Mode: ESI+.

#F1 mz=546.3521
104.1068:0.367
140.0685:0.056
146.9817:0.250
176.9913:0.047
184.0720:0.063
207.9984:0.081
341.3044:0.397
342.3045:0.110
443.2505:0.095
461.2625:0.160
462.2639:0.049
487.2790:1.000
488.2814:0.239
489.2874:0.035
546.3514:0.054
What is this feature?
Level 3: C26H54NO7P | [M+Na]+ | LPC 18:0 or isomer. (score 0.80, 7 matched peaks). Retention time: 381 s.
Peak formulas, by exact mass: 104.1068: C5H14NO+ | 146.9817: C2H5NaO4P+ | 176.9913: C3H7NaO5P+ | 341.3044: C21H41O3+ | 487.2790: C23H45NaO7P+ (C3H9N lost) | 546.3514: C26H54NNaO7P+ (precursor)

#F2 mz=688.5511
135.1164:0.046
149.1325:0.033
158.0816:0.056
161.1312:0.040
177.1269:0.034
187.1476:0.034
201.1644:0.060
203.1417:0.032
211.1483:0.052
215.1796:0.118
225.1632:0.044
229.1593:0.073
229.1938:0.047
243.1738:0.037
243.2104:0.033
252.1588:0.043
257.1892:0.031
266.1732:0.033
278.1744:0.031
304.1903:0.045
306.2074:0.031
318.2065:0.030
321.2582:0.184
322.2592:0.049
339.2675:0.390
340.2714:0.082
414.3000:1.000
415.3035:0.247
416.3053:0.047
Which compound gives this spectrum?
C42H74NO6+; most likely C42H73NO6 as [M+H]+. No structure assigned. Class: Steroids and steroid derivatives. Retention time: 534 s.
Candidates for C42H73NO6 [M+H]+, with the chance of each: CCCCCCCCCCCCCCCC(=O)OC1CCC2(C)C(CCC3C2CC(O)C2(C)C(C(C)CCC(=O)NCC(=O)O)CCC32)C1 (0.45) | other (0.55)
Peak formulas, by exact mass: 135.1164: C10H15+ | 158.0816: C7H12NO3+ | 201.1644: C15H21+ | 211.1483: C16H19+ | 215.1796: C16H23+ | 225.1632: C17H21+ | 229.1593: C16H21O+ | 229.1938: C17H25+ | 252.1588: C14H22NO3+ | 304.1903: C18H26NO3+ | 321.2582: C24H33+ | 339.2675: C24H35O+ | 414.3000: C26H40NO3+

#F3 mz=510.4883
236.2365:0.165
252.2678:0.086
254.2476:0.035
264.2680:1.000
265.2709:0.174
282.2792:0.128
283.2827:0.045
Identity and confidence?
Level 3: Cer 18:1;O2/14:0 | C32H63NO3 | [M+H]+. Retention time: 533 s.
Peak formulas, by exact mass: 236.2365: C16H30N+ | 252.2678: C17H34N+ | 264.2680: C18H34N+ | 282.2792: C18H36NO+

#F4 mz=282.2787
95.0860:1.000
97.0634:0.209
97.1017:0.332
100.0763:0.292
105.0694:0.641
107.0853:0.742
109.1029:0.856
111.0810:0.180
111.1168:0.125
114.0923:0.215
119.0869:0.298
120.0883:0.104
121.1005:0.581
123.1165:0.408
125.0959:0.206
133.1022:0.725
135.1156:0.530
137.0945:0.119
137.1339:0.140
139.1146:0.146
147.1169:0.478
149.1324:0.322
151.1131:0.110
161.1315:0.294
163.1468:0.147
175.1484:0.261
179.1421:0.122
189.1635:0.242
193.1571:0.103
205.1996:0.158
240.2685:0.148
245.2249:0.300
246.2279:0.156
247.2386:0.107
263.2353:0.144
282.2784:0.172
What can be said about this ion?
Ion formula C18H36NO+; adduct and structure open. Retention time: 432 s.
Peak formulas, by exact mass: 95.0860: C7H11+ | 97.1017: C7H13+ | 100.0763: C5H10NO+ | 105.0694: C8H9+ | 107.0853: C8H11+ | 111.0810: C7H11O+ | 111.1168: C8H15+ | 121.1005: C9H13+ | 123.1165: C9H15+ | 125.0959: C8H13O+ | 135.1156: C10H15+ | 147.1169: C11H15+ | 149.1324: C11H17+ | 240.2685: C16H34N+ (C2H2O lost) | 282.2784: C18H36NO+ (precursor)

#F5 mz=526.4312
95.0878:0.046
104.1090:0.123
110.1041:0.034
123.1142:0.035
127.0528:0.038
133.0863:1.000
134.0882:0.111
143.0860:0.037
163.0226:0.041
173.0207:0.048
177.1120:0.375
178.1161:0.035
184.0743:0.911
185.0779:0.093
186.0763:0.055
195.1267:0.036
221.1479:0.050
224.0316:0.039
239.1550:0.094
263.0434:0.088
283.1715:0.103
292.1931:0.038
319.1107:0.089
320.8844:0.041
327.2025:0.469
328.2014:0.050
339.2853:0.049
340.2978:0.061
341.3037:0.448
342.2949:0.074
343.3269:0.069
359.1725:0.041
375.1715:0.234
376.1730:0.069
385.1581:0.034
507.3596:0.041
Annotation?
No confident match or formula. Retention time: 408 s.

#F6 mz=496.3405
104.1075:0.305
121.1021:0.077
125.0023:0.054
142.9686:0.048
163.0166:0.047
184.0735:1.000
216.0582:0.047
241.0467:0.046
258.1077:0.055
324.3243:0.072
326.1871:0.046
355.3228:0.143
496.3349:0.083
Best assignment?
Ion formula C24H51NO7P+; adduct and structure open. Class: Glycerophospholipids. Retention time: 394 s.
Peak formulas, by exact mass: 104.1075: C5H14NO+ | 184.0735: C5H15NO4P+ | 241.0467: C7H14O7P+ | 496.3349: C24H51NO7P+ (precursor)

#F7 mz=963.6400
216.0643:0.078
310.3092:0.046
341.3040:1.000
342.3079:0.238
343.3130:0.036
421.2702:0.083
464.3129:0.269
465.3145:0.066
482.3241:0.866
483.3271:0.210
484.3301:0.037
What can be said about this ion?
Ion formula C46H97N2O14P2+; adduct and structure open. Class: Glycerophospholipids. Retention time: 378 s.
Peak formulas, by exact mass: 216.0643: C12H10NO3+ | 310.3092: C20H40NO+ | 341.3040: C21H41O3+ | 464.3129: C23H47NO6P+

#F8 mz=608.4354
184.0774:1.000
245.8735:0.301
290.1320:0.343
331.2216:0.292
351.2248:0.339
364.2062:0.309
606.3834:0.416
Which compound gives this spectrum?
No annotation. Retention time: 449 s.

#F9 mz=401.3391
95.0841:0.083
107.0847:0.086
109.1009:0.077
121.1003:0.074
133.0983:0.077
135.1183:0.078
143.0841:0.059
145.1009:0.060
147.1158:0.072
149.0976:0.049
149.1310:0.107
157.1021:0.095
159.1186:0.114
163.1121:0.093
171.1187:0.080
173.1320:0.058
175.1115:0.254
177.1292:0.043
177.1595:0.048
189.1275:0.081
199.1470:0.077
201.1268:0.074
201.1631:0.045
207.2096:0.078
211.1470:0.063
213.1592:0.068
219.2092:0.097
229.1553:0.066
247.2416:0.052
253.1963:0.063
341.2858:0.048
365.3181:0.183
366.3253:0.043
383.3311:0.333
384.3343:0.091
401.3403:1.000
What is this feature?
C27H45O2+; most likely C27H44O2 as [M+H]+. No structure assigned. Class: Steroids and steroid derivatives. Retention time: 478 s.
Candidates for C27H44O2 [M+H]+, with the chance of each: 7-Oxocholesterol, CC(C)CCCC(C)C1CCC2C3C(=O)C=C4CC(O)CCC4(C)C3CCC12C (0.30) | CC(C)CCCC(C)C1CCC2C3C(C=O)=C4CC(O)CCC4(C)C3CCC12C (0.05) | alfacalcidol, C=C1C(=CC=C2CCCC3(C)C2CCC3C(C)CCCC(C)C)CC(O)CC1O (0.05) | other (0.60)
Peak formulas, by exact mass: 107.0847: C8H11+ | 109.1009: C8H13+ | 121.1003: C9H13+ | 145.1009: C11H13+ | 147.1158: C11H15+ | 163.1121: C11H15O+ | 173.1320: C13H17+ | 175.1115: C12H15O+ | 189.1275: C13H17O+ | 199.1470: C15H19+ | 201.1268: C14H17O+ | 201.1631: C15H21+ | 207.2096: C15H27+ | 211.1470: C16H19+ | 247.2416: C18H31+ | 383.3311: C27H43O+ (H2O lost) | 401.3403: C27H45O2+ (precursor)

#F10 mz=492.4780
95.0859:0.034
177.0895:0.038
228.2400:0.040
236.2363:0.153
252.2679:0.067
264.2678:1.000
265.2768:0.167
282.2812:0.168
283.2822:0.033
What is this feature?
ceramide; Cer 18:1;O2/14:0; C32H63NO3; [M+H-H2O]+. Retention time: 533 s.
Peak formulas, by exact mass: 236.2363: C16H30N+ | 252.2679: C17H34N+ | 264.2678: C18H34N+

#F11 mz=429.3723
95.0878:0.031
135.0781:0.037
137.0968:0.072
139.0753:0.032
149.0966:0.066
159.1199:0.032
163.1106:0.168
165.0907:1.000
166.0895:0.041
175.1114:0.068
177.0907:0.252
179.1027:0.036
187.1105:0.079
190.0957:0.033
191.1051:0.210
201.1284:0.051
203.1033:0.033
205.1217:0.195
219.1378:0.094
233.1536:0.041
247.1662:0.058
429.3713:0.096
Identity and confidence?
Ion formula C29H49O2+; adduct and structure open. Class: Prenol lipids. Retention time: 528 s.
Candidates for C29H48O2 [M+H]+, with the chance of each: Cc1c(C)c2c(c(C)c1O)CCC(C)(C=CCC(C)CCCC(C)CCCC(C)C)O2 (0.26) | other (0.74)
Peak formulas, by exact mass: 137.0968: C9H13O+ | 149.0966: C10H13O+ | 163.1106: C11H15O+ | 165.0907: C10H13O2+ | 175.1114: C12H15O+ | 177.0907: C11H13O2+ | 187.1105: C13H15O+ | 205.1217: C13H17O2+ | 219.1378: C14H19O2+ | 233.1536: C15H21O2+ | 429.3713: C29H49O2+ (precursor)

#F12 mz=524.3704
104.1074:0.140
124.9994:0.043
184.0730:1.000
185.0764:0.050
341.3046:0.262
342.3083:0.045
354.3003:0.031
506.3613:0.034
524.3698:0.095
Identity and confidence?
LPC 18:0, C26H54NO7P, [M+H]+; lysophosphatidylcholine by its class-specific fragments. The spectrum gives chain length, not branching or attachment site. Retention time: 380 s.
Peak formulas, by exact mass: 104.1074: C5H14NO+ | 124.9994: C2H6O4P+ | 184.0730: C5H15NO4P+ | 341.3046: C21H41O3+ | 524.3698: C26H55NO7P+ (precursor)

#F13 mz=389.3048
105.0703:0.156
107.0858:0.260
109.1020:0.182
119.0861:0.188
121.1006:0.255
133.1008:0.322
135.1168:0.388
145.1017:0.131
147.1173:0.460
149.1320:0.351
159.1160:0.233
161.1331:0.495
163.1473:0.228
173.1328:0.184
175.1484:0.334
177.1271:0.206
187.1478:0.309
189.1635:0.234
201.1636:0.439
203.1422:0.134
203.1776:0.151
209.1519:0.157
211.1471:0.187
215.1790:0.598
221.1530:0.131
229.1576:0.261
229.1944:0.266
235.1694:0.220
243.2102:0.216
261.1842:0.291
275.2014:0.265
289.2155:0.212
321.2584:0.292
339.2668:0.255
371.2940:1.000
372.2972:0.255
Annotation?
Ion formula C25H41O3+; adduct and structure open. Class: Steroids and steroid derivatives. Retention time: 384 s.
Candidates for C25H42O4 [M+H-H2O]+, with the chance of each: Methyl Deoxycholate, COC(=O)CCC(C)C1CCC2C3CCC4CC(O)CCC4(C)C3CC(O)C12C (0.23) | COC1CCC2(C)C(CCC3C2CC(O)C2(C)C(C(C)CCC(=O)O)CCC32)C1 (0.03) | other (0.74)
Peak formulas, by exact mass: 105.0703: C8H9+ | 107.0858: C8H11+ | 109.1020: C8H13+ | 119.0861: C9H11+ | 121.1006: C9H13+ | 133.1008: C10H13+ | 135.1168: C10H15+ | 145.1017: C11H13+ | 147.1173: C11H15+ | 149.1320: C11H17+ | 159.1160: C12H15+ | 161.1331: C12H17+ | 163.1473: C12H19+ | 173.1328: C13H17+ | 175.1484: C13H19+ | 177.1271: C12H17O+ | 187.1478: C14H19+ | 189.1635: C14H21+ | 201.1636: C15H21+ | 203.1422: C14H19O+ | 211.1471: C16H19+ | 215.1790: C16H23+ | 221.1530: C14H21O2+ | 229.1576: C16H21O+ | 229.1944: C17H25+ | 235.1694: C15H23O2+ | 243.2102: C18H27+ | 261.1842: C17H25O2+ | 289.2155: C19H29O2+ | 321.2584: C24H33+ (CH8O3 lost) | 339.2668: C24H35O+ (CH6O2 lost) | 371.2940: C25H39O2+ (H2O lost)

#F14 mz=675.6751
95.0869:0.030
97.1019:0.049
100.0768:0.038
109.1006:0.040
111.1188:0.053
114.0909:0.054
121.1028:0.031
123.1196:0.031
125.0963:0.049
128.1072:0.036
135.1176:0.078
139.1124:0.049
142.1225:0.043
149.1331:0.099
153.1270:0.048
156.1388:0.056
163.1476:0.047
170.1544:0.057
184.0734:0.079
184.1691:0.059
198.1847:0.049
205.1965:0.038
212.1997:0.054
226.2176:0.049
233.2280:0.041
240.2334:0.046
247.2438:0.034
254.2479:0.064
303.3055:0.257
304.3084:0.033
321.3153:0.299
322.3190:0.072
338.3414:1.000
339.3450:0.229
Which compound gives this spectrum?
Ion formula C44H87N2O2+; adduct and structure open. Retention time: 496 s.
Peak formulas, by exact mass: 97.1019: C7H13+ | 109.1006: C8H13+ | 114.0909: C6H12NO+ | 125.0963: C8H13O+ | 139.1124: C9H15O+ | 142.1225: C8H16NO+ | 149.1331: C11H17+ | 153.1270: C10H17O+ | 156.1388: C9H18NO+ | 163.1476: C12H19+ | 170.1544: C10H20NO+ | 184.1691: C11H22NO+ | 198.1847: C12H24NO+ | 212.1997: C13H26NO+ | 254.2479: C16H32NO+ | 321.3153: C22H41O+ | 338.3414: C22H44NO+

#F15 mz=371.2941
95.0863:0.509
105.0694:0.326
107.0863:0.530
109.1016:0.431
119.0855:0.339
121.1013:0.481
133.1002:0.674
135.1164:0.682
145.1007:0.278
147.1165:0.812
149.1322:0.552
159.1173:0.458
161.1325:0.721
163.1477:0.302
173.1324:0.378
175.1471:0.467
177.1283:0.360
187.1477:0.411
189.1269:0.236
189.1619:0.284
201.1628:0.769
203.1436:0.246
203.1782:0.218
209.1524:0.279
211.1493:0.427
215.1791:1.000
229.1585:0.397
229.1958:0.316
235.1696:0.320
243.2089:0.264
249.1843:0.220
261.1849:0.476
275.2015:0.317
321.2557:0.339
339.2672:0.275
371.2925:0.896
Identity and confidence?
Ion formula C25H39O2+; adduct and structure open. May be an in-source fragment of F13. Retention time: 385 s.
Peak formulas, by exact mass: 95.0863: C7H11+ | 105.0694: C8H9+ | 107.0863: C8H11+ | 109.1016: C8H13+ | 119.0855: C9H11+ | 121.1013: C9H13+ | 133.1002: C10H13+ | 135.1164: C10H15+ | 145.1007: C11H13+ | 147.1165: C11H15+ | 149.1322: C11H17+ | 159.1173: C12H15+ | 161.1325: C12H17+ | 163.1477: C12H19+ | 173.1324: C13H17+ | 175.1471: C13H19+ | 187.1477: C14H19+ | 189.1269: C13H17O+ | 201.1628: C15H21+ | 203.1436: C14H19O+ | 203.1782: C15H23+ | 209.1524: C13H21O2+ | 215.1791: C16H23+ | 229.1585: C16H21O+ | 235.1696: C15H23O2+ | 249.1843: C16H25O2+ | 261.1849: C17H25O2+ | 339.2672: C24H35O+ (CH4O lost) | 371.2925: C25H39O2+ (precursor)

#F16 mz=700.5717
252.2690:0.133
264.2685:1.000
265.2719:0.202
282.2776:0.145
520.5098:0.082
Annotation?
[M+H]+ of HexCer 18:1;O2/16:0, C40H77NO8 (rule-based lipid annotation). Double-bond positions are not determined. Retention time: 513 s.
Peak formulas, by exact mass: 252.2690: C17H34N+ | 264.2685: C18H34N+ | 520.5098: C34H66NO2+

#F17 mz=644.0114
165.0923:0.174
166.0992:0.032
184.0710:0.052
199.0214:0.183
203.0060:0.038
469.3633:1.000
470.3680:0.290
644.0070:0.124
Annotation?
No annotation. Retention time: 400 s.

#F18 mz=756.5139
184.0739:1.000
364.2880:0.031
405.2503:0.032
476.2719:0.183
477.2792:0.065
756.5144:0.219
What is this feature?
No annotation. Retention time: 522 s.

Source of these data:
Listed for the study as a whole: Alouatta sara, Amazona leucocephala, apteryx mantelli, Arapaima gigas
Instrument: maXis
Extract: methanol (100%)
Material: gall bladder
Method: positive ESI, C18, maXis qTOF
Order: primates
Study: BileAcid - AnimalExtracts 88 positive
MassIVE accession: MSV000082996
